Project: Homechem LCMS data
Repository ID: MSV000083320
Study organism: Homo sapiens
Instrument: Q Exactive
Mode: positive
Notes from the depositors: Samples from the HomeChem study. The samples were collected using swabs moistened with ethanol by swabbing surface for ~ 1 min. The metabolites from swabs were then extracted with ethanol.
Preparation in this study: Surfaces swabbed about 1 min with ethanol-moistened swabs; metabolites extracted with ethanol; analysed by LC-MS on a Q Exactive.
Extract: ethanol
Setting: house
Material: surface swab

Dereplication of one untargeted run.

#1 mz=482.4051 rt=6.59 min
85.1011 28 C6H13+
87.0440 3
89.0596 100
99.1167 4
103.0388 3
111.1166 4
133.0857 53
177.1118 17
283.1747 24 C12H27O7+
465.3779 30 C25H53O7+
Interpretation: Ion C25H56NO7+, likely [M+NH4]+ of C25H52O7; structure open.
Ranked candidates for C25H52O7 [M+NH4]+: CCCCCCCCCCCCCOCCOCCOCCOCCOCCOCCO 0.30; CC(C)CCCCCCCCCCOCCOCCOCCOCCOCCOCCO 0.09; other 0.61

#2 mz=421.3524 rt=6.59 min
83.0856 4 C6H11+
85.1011 32 C6H13+
89.0596 100
95.0854 5
109.0647 10
133.0856 43
177.1123 6
239.1486 13 C10H23O6+
291.1949 4
421.3481 7 C23H49O6+ precursor
Interpretation: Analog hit: Laureth-5 | CCCCCCCCCCCCOCCOCCOCCOCCOCCO | [M+H]+ | delta +14.0157 | +CH2. That gives C23H48O6 ([M+H]+). The scaffold is a hypothesis.

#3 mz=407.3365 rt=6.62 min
81.0697 4
85.1011 18 C6H13+
89.0596 100
93.0696 4
95.0854 5
97.1011 5 C7H13+
133.0858 32
177.1113 7
239.1484 6 C10H23O6+
407.3340 5 C22H47O6+ precursor
Interpretation: [M+H]+ of C22H46O6. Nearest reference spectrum Laureth-5, CCCCCCCCCCCCOCCOCCOCCOCCOCCO; the fit is partial, so an isomer is as likely. Branching and double-bond position are not determined by this spectrum.

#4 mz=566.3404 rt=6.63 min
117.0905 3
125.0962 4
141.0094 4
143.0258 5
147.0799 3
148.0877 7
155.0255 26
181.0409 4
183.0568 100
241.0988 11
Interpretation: Unassigned.

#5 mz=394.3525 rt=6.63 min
85.1011 33 C6H13+
87.0441 7 C4H7O2+
89.0596 100
107.0700 6 C4H11O3+
111.1166 4
133.0857 41
151.0964 7 C6H15O4+
177.1116 12
195.1224 50 C8H19O5+
377.3255 47 C21H45O5+
Interpretation: Ion C21H48NO5+, likely [M+NH4]+ of C21H44O5; structure open.
Ranked candidates for C21H44O5 [M+NH4]+: 2-[2-[2-(2-tridecoxyethoxy)ethoxy]ethoxy]ethanol, CCCCCCCCCCCCCOCCOCCOCCOCCO 0.39; 2-[2-[2-[2-(11-methyldodecoxy)ethoxy]ethoxy]ethoxy]ethanol, CC(C)CCCCCCCCCCOCCOCCOCCOCCO 0.11; CCCCCCCCCC(C)CCOCCOCCOCCOCCO (in silico) 0.03; other 0.47

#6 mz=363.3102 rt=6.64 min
85.1011 19 C6H13+
89.0596 100
95.0856 2
97.1011 4
107.0702 6 C4H11O3+
133.0857 33
151.0961 4 C6H15O4+
177.1117 6
195.1225 17 C8H19O5+
Interpretation: Composition C20H43O5+; not identified further. Likely class: Organooxygen compounds.

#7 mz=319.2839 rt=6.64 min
81.0699 3
83.0855 2
85.1011 21 C6H13+
89.0596 100
95.0853 3
97.1009 2 C7H13+
107.0488 4
107.0701 5 C4H11O3+
133.0856 13
151.0963 18 C6H15O4+
Interpretation: Level 3: C18H38O4 | [M+H]+ | Triethylene Glycol Monododecyl Ether or isomer | O(CCOCCO)CCOCCCCCCCCCCCC Chain, branch and double-bond positions are not determined.

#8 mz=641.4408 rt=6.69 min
95.0854 100 C7H11+
107.0854 77 C8H11+
109.1010 91 C8H13+
137.1321 63 C10H17+
155.1428 67 C10H19O+
229.1582 66 C16H21O+
253.1949 77 C19H25+
435.3244 73 C30H43O2+
623.4307 84 C39H59O6+
641.4425 68 C39H61O7+ precursor
Interpretation: Composition C39H61O7+; not identified further.

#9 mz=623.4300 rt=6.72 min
95.0855 19 C7H11+
105.0699 18 C8H9+
107.0852 16 C8H11+
109.1010 17 C8H13+
119.0856 16 C9H11+
121.1009 13 C9H13+
229.1589 13 C16H21O+
435.3258 25 C30H43O2+
605.4203 28 C39H57O5+
623.4308 100 C39H59O6+ precursor
Interpretation: Composition C39H59O6+; not identified further. Co-elutes with 8, which gives this ion as a fragment: possibly formed in the source.

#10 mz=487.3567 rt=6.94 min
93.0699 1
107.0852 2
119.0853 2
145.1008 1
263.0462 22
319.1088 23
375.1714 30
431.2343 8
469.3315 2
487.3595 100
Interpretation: No confident match or formula.

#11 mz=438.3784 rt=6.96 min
83.0855 2
85.1011 16 C6H13+
89.0596 100
97.1011 4
133.0857 44
151.0966 3
177.1118 7
239.1485 18 C10H23O6+
271.2626 2
421.3508 21 C23H49O6+
Interpretation: Ion C23H52NO6+, likely [M+NH4]+ of C23H48O6; structure open. Likely class: Organooxygen compounds.
Ranked candidates for C23H48O6 [M+NH4]+: 2-[2-[2-[2-(2-tridecoxyethoxy)ethoxy]ethoxy]ethoxy]ethanol, CCCCCCCCCCCCCOCCOCCOCCOCCOCCO 0.30; other 0.70

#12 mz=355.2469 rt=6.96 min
81.0698 8 C6H9+
83.0855 5 C6H11+
95.0853 7 C7H11+
109.1010 100 C8H13+
111.0803 4 C7H11O+
119.0854 5 C9H11+
127.1114 25 C8H15O+
155.1062 5 C9H15O2+
173.1169 14 C9H17O3+
355.2468 34 C20H35O5+ precursor
Interpretation: Composition C20H35O5+; not identified further.
